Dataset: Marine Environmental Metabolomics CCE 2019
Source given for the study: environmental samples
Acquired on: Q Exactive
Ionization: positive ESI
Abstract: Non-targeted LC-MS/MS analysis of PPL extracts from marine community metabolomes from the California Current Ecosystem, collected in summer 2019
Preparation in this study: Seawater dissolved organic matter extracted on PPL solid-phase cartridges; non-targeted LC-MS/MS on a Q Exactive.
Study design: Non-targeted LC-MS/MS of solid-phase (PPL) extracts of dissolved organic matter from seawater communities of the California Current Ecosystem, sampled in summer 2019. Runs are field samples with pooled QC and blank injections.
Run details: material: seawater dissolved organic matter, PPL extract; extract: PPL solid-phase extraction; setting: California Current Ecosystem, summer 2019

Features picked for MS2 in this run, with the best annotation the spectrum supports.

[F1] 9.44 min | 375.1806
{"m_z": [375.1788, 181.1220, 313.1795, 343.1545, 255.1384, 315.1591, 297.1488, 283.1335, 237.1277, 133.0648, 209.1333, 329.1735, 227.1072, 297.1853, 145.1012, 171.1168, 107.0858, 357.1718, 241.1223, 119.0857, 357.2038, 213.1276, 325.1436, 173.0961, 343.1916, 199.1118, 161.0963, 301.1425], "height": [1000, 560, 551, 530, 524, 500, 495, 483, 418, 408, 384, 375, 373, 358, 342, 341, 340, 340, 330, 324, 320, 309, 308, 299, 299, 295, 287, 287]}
Tentative composition C21H27O6+. Estimated probability 0.72.
Peak formulas, by exact mass: 375.1788 C21H27O6+ precursor; 343.1545 C20H23O5+; 325.1436 C20H21O4+; 315.1591 C19H23O4+; 313.1795 C20H25O3+; 297.1853 C20H25O2+; 297.1488 C19H21O3+; 283.1335 C18H19O3+; 255.1384 C17H19O2+; 241.1223 C16H17O2+; 237.1277 C17H17O+; 227.1072 C15H15O2+; 213.1276 C15H17O+; 209.1333 C16H17+; 199.1118 C14H15O+; 181.1220 C11H17O2+; 171.1168 C13H15+; 161.0963 C11H13O+; 145.1012 C11H13+; 133.0648 C9H9O+; 119.0857 C9H11+; 107.0858 C8H11+

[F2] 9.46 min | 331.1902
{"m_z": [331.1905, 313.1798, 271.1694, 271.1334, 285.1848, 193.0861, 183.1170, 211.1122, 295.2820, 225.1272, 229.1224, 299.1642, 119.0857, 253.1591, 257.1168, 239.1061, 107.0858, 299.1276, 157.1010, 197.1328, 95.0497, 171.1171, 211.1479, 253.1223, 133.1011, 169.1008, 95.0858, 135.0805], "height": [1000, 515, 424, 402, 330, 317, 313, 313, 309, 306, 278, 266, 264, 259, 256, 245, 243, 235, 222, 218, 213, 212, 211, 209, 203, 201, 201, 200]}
Ion formula C20H27O4+; adduct and structure open. Estimated probability 1.00.
Peak formulas, by exact mass: 331.1905 C20H27O4+ precursor; 313.1798 C20H25O3+; 299.1642 C19H23O3+; 285.1848 C19H25O2+; 271.1694 C18H23O2+; 271.1334 C17H19O3+; 257.1168 C16H17O3+; 253.1591 C18H21O+; 253.1223 C17H17O2+; 229.1224 C15H17O2+; 225.1272 C16H17O+; 211.1479 C16H19+; 211.1122 C15H15O+; 197.1328 C15H17+; 193.0861 C11H13O3+; 183.1170 C14H15+; 171.1171 C13H15+; 169.1008 C13H13+; 157.1010 C12H13+; 135.0805 C9H11O+; 133.1011 C10H13+; 119.0857 C9H11+; 107.0858 C8H11+; 95.0858 C7H11+; 95.0497 C6H7O+

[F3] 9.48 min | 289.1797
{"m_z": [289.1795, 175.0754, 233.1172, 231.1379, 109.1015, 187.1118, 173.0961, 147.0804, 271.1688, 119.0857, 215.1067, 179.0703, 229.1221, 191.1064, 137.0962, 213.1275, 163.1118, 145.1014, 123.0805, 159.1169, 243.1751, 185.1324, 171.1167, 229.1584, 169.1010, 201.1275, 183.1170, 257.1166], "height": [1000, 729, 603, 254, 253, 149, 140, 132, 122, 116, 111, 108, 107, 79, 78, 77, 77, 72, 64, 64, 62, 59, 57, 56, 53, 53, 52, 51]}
Ion formula C18H25O3+; adduct and structure open. Likely class: Prenol lipids. Estimated probability 1.00.
Peak formulas, by exact mass: 289.1795 C18H25O3+ precursor; 271.1688 C18H23O2+; 243.1751 C17H23O+; 233.1172 C14H17O3+; 231.1379 C15H19O2+; 229.1584 C16H21O+; 229.1221 C15H17O2+; 215.1067 C14H15O2+; 213.1275 C15H17O+; 201.1275 C14H17O+; 191.1064 C12H15O2+; 187.1118 C13H15O+; 185.1324 C14H17+; 183.1170 C14H15+; 179.0703 C10H11O3+; 175.0754 C11H11O2+; 171.1167 C13H15+; 169.1010 C13H13+; 163.1118 C11H15O+; 159.1169 C12H15+; 147.0804 C10H11O+; 145.1014 C11H13+; 137.0962 C9H13O+; 123.0805 C8H11O+; 119.0857 C9H11+; 109.1015 C8H13+

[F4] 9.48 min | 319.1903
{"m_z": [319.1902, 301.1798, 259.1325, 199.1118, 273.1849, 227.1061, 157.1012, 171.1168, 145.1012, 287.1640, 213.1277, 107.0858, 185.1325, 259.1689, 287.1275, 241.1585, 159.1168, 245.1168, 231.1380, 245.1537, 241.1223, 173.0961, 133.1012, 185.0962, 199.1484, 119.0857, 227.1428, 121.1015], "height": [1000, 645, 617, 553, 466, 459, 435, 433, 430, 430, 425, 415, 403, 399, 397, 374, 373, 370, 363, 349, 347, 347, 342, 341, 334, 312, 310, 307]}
Ion formula C19H27O4+; adduct and structure open. Estimated probability 1.00.
Peak formulas, by exact mass: 319.1902 C19H27O4+ precursor; 301.1798 C19H25O3+; 287.1640 C18H23O3+; 273.1849 C18H25O2+; 259.1689 C17H23O2+; 259.1325 C16H19O3+; 245.1537 C16H21O2+; 245.1168 C15H17O3+; 241.1585 C17H21O+; 241.1223 C16H17O2+; 231.1380 C15H19O2+; 227.1428 C16H19O+; 213.1277 C15H17O+; 199.1484 C15H19+; 199.1118 C14H15O+; 185.1325 C14H17+; 185.0962 C13H13O+; 171.1168 C13H15+; 159.1168 C12H15+; 157.1012 C12H13+; 145.1012 C11H13+; 133.1012 C10H13+; 121.1015 C9H13+; 119.0857 C9H11+; 107.0858 C8H11+

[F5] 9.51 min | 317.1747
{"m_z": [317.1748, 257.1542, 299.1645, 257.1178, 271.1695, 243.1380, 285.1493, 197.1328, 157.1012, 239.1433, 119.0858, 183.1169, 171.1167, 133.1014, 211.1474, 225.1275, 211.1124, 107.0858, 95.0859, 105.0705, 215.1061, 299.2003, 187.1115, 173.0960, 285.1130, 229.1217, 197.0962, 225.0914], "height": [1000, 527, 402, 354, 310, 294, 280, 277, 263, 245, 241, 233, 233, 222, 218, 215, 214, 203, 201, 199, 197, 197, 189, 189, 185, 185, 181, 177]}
Ion formula C19H25O4+; adduct and structure open. Estimated probability 1.00.
Peak formulas, by exact mass: 317.1748 C19H25O4+ precursor; 299.1645 C19H23O3+; 285.1493 C18H21O3+; 271.1695 C18H23O2+; 257.1542 C17H21O2+; 257.1178 C16H17O3+; 243.1380 C16H19O2+; 239.1433 C17H19O+; 229.1217 C15H17O2+; 225.1275 C16H17O+; 215.1061 C14H15O2+; 211.1124 C15H15O+; 197.1328 C15H17+; 197.0962 C14H13O+; 187.1115 C13H15O+; 183.1169 C14H15+; 171.1167 C13H15+; 157.1012 C12H13+; 133.1014 C10H13+; 119.0858 C9H11+; 107.0858 C8H11+; 105.0705 C8H9+; 95.0859 C7H11+
